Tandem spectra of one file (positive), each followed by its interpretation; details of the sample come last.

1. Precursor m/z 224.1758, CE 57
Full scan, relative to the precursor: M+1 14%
224.1757 (100) (C12H22N3O+ precursor)
207.1492 (72) (C12H19N2O+ (NH3 lost))
189.1386 (48) (C12H17N2+ (H2O + NH3 lost))
134.0840 (19) (C8H10N2+•)
147.0917 (14) (C9H11N2+ (C3H11NO lost))
165.1027 (14) (C9H13N2O+ (C3H9N lost))
121.0764 (12) (C7H9N2+ (C5H13NO lost))
206.1649 (12) (C12H20N3+ (H2O lost))
177.1396 (10) (C11H17N2+ (CH5NO lost))
133.0760 (9)
92.0496 (7) (C6H6N+ (C6H16N2O lost))
53.0391 (7) (C4H5+ (C8H17N3O lost))
145.0757 (6)
65.0390 (6) (C5H5+ (C7H17N3O lost))
178.0720 (5)
106.0649 (5) (C7H8N+ (C5H14N2O lost))
135.0921 (5) (C8H11N2+ (C4H11NO lost))
70.0656 (5) (C4H8N+ (C8H14N2O lost))
Annotation: Ion C12H22N3O+, likely [M+H]+ of C12H21N3O; structure open. Elutes at 130 s.

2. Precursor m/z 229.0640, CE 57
229.0642 (100) (C9H13N2O3S+ precursor)
212.0376 (66) (C9H10NO3S+ (NH3 lost))
70.0657 (53) (C4H8N+ (C5H5NO3S lost))
116.0709 (30) (C5H10NO2+ (C4H3NOS lost))
86.0969 (20)
158.0272 (17) (C6H8NO2S+ (C3H5NO lost))
108.0446 (13) (C6H6NO+ (C3H7NO2S lost))
82.0656 (13) (C5H8N+ (C4H5NO3S lost))
58.9956 (13) (C2H3S+ (C7H10N2O3 lost))
80.0500 (11) (C5H6N+ (C4H7NO3S lost))
186.0585 (8) (C8H12NO2S+ (HNCO lost))
125.0710 (7) (C6H9N2O+ (C3H4O2S lost))
212.1471 (7)
53.0392 (5) (C4H5+ (C5H8N2O3S lost))
86.9904 (4) (C3H3OS+ (C6H10N2O2 lost))
85.0110 (3) (C4H5S+ (C5H8N2O3 lost))
72.0812 (3) (C4H10N+ (C5H3NO3S lost))
86.0066 (3) (C3H4NS+ (C6H9NO3 lost))
Annotation: Ion formula probably C9H13N2O3S+. Elutes at 137 s.

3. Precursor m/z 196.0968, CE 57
110.0604 (100) (C6H8NO+ (C4H6O2 lost))
196.0974 (91) (C10H14NO3+ precursor)
87.0445 (58) (C4H7O2+ (C6H7NO lost))
67.0548 (57) (C5H7+ (C5H7NO3 lost))
81.0703 (57) (C6H9+ (C4H5NO3 lost))
95.0859 (48) (C7H11+ (C3H3NO3 lost))
55.0548 (46) (C4H7+ (C6H7NO3 lost))
72.0814 (43) (C4H10N+ (C6H4O3 lost))
84.0449 (39) (C4H6NO+ (C6H8O2 lost))
69.0704 (24) (C5H9+ (C5H5NO3 lost))
79.0547 (23) (C6H7+ (C4H7NO3 lost))
93.0703 (17) (C7H9+ (C3H5NO3 lost))
84.0814 (16) (C5H10N+ (C5H4O3 lost))
91.0546 (13) (C7H7+ (C3H7NO3 lost))
82.0657 (13) (C5H8N+ (C5H6O3 lost))
70.0657 (12) (C4H8N+ (C6H6O3 lost))
55.0184 (10) (C3H3O+ (C7H11NO2 lost))
83.0859 (9) (C6H11+ (C4H3NO3 lost))
Annotation: The ion is C10H14NO3+. Elutes at 142 s.

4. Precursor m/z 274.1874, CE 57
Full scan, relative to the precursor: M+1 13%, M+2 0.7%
70.0656 (100) (C4H8N+)
274.1872 (79) (C11H24N5O3+ precursor)
175.1190 (11) (C6H15N4O2+ (C5H9NO lost))
60.0562 (10)
112.0872 (7) (C5H10N3+ (C6H14N2O3 lost))
257.1611 (5) (C11H21N4O3+ (NH3 lost))
72.0813 (4) (C4H10N+)
215.1391 (3) (C10H19N2O3+ (CH5N3 lost))
Annotation: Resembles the [M+H]+ spectrum of 2-(2-amino-5-carbamimidamidopentanamido)-3-methylpentanoic acid (CCC(C)C(NC(=O)C(N)CCCN=C(N)N)C(=O)O, m/z 288.2030); the precursor differs by -CH2. Formula C11H23N5O3, [M+H]+. Suggests one CH2 fewer (demethylated form or lower homolog). The formula is firmer than the structure. Elutes at 173 s.

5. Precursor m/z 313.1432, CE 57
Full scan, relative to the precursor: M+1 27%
91.0546 (100) (C7H7+)
149.0233 (28) (C8H5O3+ (C11H16O lost))
57.0705 (20) (C4H9+)
65.0392 (15) (C5H5+)
71.0862 (13) (C5H11+)
95.0858 (9) (C7H11+)
81.0702 (7) (C6H9+)
57.0340 (7) (C3H5O+)
85.1015 (7) (C6H13+)
83.0858 (5) (C6H11+)
55.0548 (5) (C4H7+)
67.0546 (5) (C5H7+)
69.0706 (4) (C5H9+)
257.2477 (4)
97.1015 (3)
109.1017 (3)
Annotation: The ion is C19H21O4+. Class: Benzene and substituted derivatives. Elutes at 24 s.

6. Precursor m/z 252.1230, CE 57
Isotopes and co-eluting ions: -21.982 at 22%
206.1175 (100) (C12H16NO2+ (CH2O2 lost))
146.0965 (88) (C10H12N+ (C3H6O4 lost))
252.1225 (52) (C13H18NO4+ precursor)
192.1017 (35) (C11H14NO2+ (C2H4O2 lost))
91.0547 (26) (C7H7+ (C6H11NO4 lost))
103.0545 (24) (C8H7+ (C5H11NO4 lost))
119.0731 (22) (C8H9N+•)
118.0655 (16) (C8H8N+ (C5H10O4 lost))
105.0699 (15) (C8H9+ (C5H9NO4 lost))
79.0546 (15) (C6H7+ (C7H11NO4 lost))
129.0700 (12) (C10H9+ (C3H9NO4 lost))
120.0809 (12) (C8H10N+ (C5H8O4 lost))
117.0572 (8)
128.0625 (8)
95.0495 (7) (C6H7O+ (C7H11NO3 lost))
135.0802 (7) (C9H11O+ (C4H7NO3 lost))
130.0650 (5) (C9H8N+ (C4H10O4 lost))
131.0725 (4)
Annotation: Ion C13H18NO4+, likely [M+H]+ of C13H17NO4; structure open. Class: Carboxylic acids and derivatives. Elutes at 36 s.
Ranked candidates for C13H17NO4 [M+H]+: 0.10 COC(=O)C(C)NC(Cc1ccccc1)C(=O)O (in silico) | 0.08 1-methyl hydrogen 3-phenyl-2(s),2'(s)-iminodipropionate, COC(=O)C(Cc1ccccc1)NC(C)C(=O)O | 0.04 CC(CC(=O)O)NC(Cc1ccccc1)C(=O)O (in silico) | 0.78 not listed

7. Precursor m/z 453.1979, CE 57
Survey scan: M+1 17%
70.0657 (100) (C4H8N+)
227.1031 (58) (C10H15N2O4+)
209.0919 (33) (C10H13N2O3+)
84.0447 (21) (C4H6NO+)
213.1241 (21) (C10H17N2O3+)
181.0964 (13)
72.0809 (11) (C4H10N+)
114.0912 (7) (C6H12NO+)
83.9909 (6)
73.0754 (5) (C3H9N2+)
Annotation: The ion is C20H29N4O8+. Elutes at 66 s.

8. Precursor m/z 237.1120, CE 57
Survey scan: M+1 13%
237.1120 (100) (C13H17O4+ precursor)
195.0652 (50) (C10H11O4+ (C3H6 lost))
181.0858 (14) (C10H13O3+ (C3H4O lost))
155.0339 (7) (C7H7O4+ (C6H10 lost))
195.0982 (6)
152.0468 (6) (C8H8O3+•)
91.0546 (6) (C7H7+ (C6H10O4 lost))
191.0702 (5) (C11H11O3+ (C2H6O lost))
137.0233 (5) (C7H5O3+ (C6H12O lost))
121.0649 (4) (C8H9O+ (C5H8O3 lost))
95.0495 (4) (C6H7O+ (C7H10O3 lost))
180.0416 (3)
139.0754 (3) (C8H11O2+ (C5H6O2 lost))
136.0519 (3)
79.0547 (2) (C6H7+ (C7H10O4 lost))
69.0340 (2) (C4H5O+ (C9H12O3 lost))
96.0573 (2)
178.0626 (2)
Annotation: The ion is C13H17O4+. May be an in-source fragment. Elutes at 50 s.

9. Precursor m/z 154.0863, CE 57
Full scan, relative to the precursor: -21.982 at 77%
84.0812 (100) (C5H10N+ (C3H2O2 lost))
136.0758 (80) (C8H10NO+ (H2O lost))
154.0862 (74) (C8H12NO2+ precursor)
126.0915 (45) (C7H12NO+ (CO lost))
108.0810 (22) (C7H10N+ (CH2O2 lost))
93.0575 (7)
56.0500 (6) (C3H6N+ (C5H6O2 lost))
80.0499 (6) (C5H6N+ (C3H6O2 lost))
98.0966 (5) (C6H12N+ (C2O2 lost))
91.0546 (4) (C7H7+ (CH5NO2 lost))
55.0547 (3)
81.0700 (3)
Annotation: Ion C8H12NO2+, likely [M+H]+ of C8H11NO2; structure open. Elutes at 38 s.

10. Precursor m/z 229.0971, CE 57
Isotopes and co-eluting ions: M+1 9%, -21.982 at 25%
183.0918 (100) (C12H11N2+ (CH2O2 lost))
229.0972 (91) (C13H13N2O2+ precursor)
70.0656 (82) (C4H8N+ (C9H5NO2 lost))
115.0545 (51) (C9H7+ (C4H6N2O2 lost))
168.0682 (8)
142.0653 (6) (C10H8N+ (C3H5NO2 lost))
182.0842 (6)
Annotation: The ion is C13H13N2O2+. Elutes at 130 s.

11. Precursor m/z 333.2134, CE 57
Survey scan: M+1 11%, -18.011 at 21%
84.0812 (100) (C5H10N+)
129.1024 (67) (C6H13N2O+)
333.2133 (46) (C14H29N4O5+ precursor)
216.1342 (24) (C9H18N3O3+ (C5H11NO2 lost))
56.0500 (10) (C3H6N+)
72.0812 (9) (C4H10N+)
60.0449 (7) (C2H6NO+)
147.1131 (5) (C6H15N2O2+ (C8H14N2O3 lost))
159.1127 (4) (C7H15N2O2+ (C7H14N2O3 lost))
130.0862 (4)
234.1451 (3)
70.0656 (3)
Annotation: Ion C14H29N4O5+, likely [M+H]+ of C14H28N4O5; structure open. Class: Polypeptides. Elutes at 177 s.
Ranked candidates for C14H28N4O5 [M+H]+: 0.44 Ser-Lys-Val, CC(C)C(NC(=O)C(CCCCN)NC(=O)C(N)CO)C(=O)O | 0.56 not listed

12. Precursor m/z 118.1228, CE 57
118.1228 (100) (C6H16NO+ precursor)
72.0813 (98) (C4H10N+ (C2H6O lost))
60.0813 (39) (C3H10N+ (C3H6O lost))
95.0495 (39)
59.0497 (34) (C3H7O+ (C3H9N lost))
58.0657 (22) (C3H8N+ (C3H8O lost))
55.0548 (22) (C4H7+ (C2H9NO lost))
105.0450 (17)
53.0392 (12) (C4H5+ (C2H11NO lost))
59.0734 (10)
77.0390 (9)
100.1124 (8) (C6H14N+ (H2O lost))
51.0235 (7)
57.0578 (3)
Annotation: The ion is C6H16NO+. Class: Organonitrogen compounds. Elutes at 92 s.
Ranked candidates: 0.30 2-methylcholine, CC(O)C[N+](C)(C)C as [M]+ | 0.03 3-(trimethylazaniumyl)propan-1-olate, C[N+](C)(C)CCC[O-] as [M+H]+ | 0.67 not listed

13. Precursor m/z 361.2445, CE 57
72.0813 (100) (C4H10N+)
84.0812 (68) (C5H10N+)
361.2451 (48) (C16H33N4O5+ precursor)
214.1185 (47) (C9H16N3O3+ (C7H17NO2 lost))
129.1024 (35) (C6H13N2O+)
262.1036 (31)
55.0548 (20) (C4H7+)
136.0395 (20) (C7H6NO2+)
84.0448 (19) (C4H6NO+)
85.0288 (13) (C4H5O2+)
86.0969 (13) (C5H12N+)
56.0500 (12) (C3H6N+)
344.1444 (11)
326.1360 (9)
87.0556 (9) (C3H7N2O+)
197.0927 (8) (C9H13N2O3+ (C7H20N2O2 lost))
185.0555 (8) (C7H9N2O4+ (C9H24N2O lost))
244.0925 (8)
Annotation: Ion C16H33N4O5+, likely [M+H]+ of C16H32N4O5; structure open. Elutes at 172 s.

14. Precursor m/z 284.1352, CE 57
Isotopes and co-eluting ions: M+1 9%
110.0715 (100) (C5H8N3+ (C6H10N2O4 lost))
284.1352 (35) (C11H18N5O4+ precursor)
83.0608 (30) (C4H7N2+)
93.0451 (18) (C5H5N2+ (C6H13N3O4 lost))
147.0764 (11) (C5H11N2O3+ (C6H7N3O lost))
56.0500 (10) (C3H6N+)
249.0982 (7) (C11H13N4O3+ (H2O + NH3 lost))
156.0768 (6) (C6H10N3O2+ (C5H8N2O2 lost))
266.1246 (6) (C11H16N5O3+ (H2O lost))
138.0663 (4)
130.0499 (3)
84.0448 (3)
81.0451 (3)
Annotation: Ion C11H18N5O4+, likely [M+H]+ of C11H17N5O4; structure open. Class: Carboxylic acids and derivatives. Elutes at 179 s.
Ranked candidates for C11H17N5O4 [M+H]+: 0.45 Histidylglutamine, NC(=O)CCC(NC(=O)C(N)Cc1c[nH]cn1)C(=O)O | 0.55 not listed

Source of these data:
Instrument: Thermo Q Exactive HF hybrid Orbitrap
Medium: Brain Heart Infusion
Material: bacterial growth medium
Dose: 20 µM
Treatment: Buflomedilhydrochloride
Run type: medium control
Run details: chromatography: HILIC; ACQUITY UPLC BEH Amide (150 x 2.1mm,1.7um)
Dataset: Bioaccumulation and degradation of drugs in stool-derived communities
